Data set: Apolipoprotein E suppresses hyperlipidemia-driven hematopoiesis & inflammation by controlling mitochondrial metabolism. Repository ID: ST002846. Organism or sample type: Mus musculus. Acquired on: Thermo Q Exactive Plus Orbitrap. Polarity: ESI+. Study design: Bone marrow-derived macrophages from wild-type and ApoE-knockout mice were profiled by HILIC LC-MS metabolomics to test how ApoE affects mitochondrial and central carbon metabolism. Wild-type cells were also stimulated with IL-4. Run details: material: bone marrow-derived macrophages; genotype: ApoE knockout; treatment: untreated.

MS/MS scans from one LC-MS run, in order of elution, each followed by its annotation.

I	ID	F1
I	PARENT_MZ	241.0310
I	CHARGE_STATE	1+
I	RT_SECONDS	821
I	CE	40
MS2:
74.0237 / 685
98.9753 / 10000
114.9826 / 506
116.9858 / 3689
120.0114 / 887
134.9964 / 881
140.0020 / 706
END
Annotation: Best structure, with high confidence: Cystine, NC(CSSCC(N)C(=O)O)C(=O)O (C6H12N2O4S2, [M+H]+). Likely class: Carboxylic acids and derivatives. Confidence 0.93.
Peaks: 74.0237: C2H4NO2+; 98.9753: H3O4S+; 120.0114: C3H6NO2S+; 140.0020: C2H6NO4S+
Structure candidates for C6H12N2O4S2 [M+H]+, most likely first: Cystine, NC(CSSCC(N)C(=O)O)C(=O)O 0.93; other 0.07

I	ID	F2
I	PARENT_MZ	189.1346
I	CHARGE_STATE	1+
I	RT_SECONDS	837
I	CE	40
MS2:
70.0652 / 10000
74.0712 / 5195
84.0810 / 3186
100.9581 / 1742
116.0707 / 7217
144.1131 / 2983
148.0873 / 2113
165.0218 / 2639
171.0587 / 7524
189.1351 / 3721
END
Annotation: Likely formula C7H16N4O2 ([M+H]+, ion C7H17N4O2+). Confidence 0.97.
Peaks: 70.0652: C4H8N+; 84.0810: C5H10N+; 116.0707: C5H10NO2+; 144.1131: C6H14N3O+; 189.1351: C7H17N4O2+ (precursor)
Structure candidates for C7H16N4O2 [M+H]+, most likely first: Targinine, CNC(=N)NCCCC(N)C(=O)O 0.37; N(5)-methyl-arginine, CN(CCCC(N)C(=O)O)C(=N)N 0.06; other 0.57

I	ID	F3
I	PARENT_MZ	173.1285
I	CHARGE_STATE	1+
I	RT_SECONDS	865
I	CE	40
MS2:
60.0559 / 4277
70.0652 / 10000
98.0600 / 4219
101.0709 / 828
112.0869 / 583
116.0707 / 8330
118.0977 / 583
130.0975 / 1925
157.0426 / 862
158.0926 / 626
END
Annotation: Ion formula C8H17N2O2+; adduct and structure open. Confidence 0.97.
Peaks: 70.0652: C4H8N+; 98.0600: C5H8NO+; 101.0709: C4H9N2O+; 116.0707: C5H10NO2+

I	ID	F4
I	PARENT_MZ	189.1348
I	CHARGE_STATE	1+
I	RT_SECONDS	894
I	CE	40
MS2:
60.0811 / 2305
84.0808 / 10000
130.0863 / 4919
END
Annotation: Ion formula C7H17N4O2+; adduct and structure open. Confidence 1.00.
Peaks: 60.0811: C3H10N+; 84.0808: C5H10N+; 130.0863: C6H12NO2+

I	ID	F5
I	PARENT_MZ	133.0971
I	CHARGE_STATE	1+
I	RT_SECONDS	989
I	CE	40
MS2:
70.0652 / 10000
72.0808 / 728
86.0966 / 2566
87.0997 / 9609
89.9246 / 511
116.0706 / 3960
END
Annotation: Ion formula C5H13N2O2+; adduct and structure open. Confidence 1.00.
Peaks: 70.0652: C4H8N+; 72.0808: C4H10N+; 116.0706: C5H10NO2+
Structure candidates, most likely first: Proline, O=C(O)C1CCCN1 as [M+NH4]+ 0.30; Ornithine, NCCCC(N)C(=O)O as [M+H]+ 0.25; 2-(1-aminoethylamino)propanoic acid, CC(N)NC(C)C(=O)O as [M+H]+ 0.07; 2-(2-aminoethylamino)propanoic acid, CC(NCCN)C(=O)O as [M+H]+ 0.03; other 0.35

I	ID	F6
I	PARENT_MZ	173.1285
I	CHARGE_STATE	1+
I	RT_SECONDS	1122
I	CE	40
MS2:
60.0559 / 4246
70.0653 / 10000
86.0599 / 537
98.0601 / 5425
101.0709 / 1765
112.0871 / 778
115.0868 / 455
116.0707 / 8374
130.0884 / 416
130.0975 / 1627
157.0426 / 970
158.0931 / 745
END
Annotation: Ion formula C8H17N2O2+; adduct and structure open. Confidence 0.97.
Peaks: 70.0653: C4H8N+; 86.0599: C4H8NO+; 98.0601: C5H8NO+; 101.0709: C4H9N2O+; 115.0868: C5H11N2O+; 116.0707: C5H10NO2+
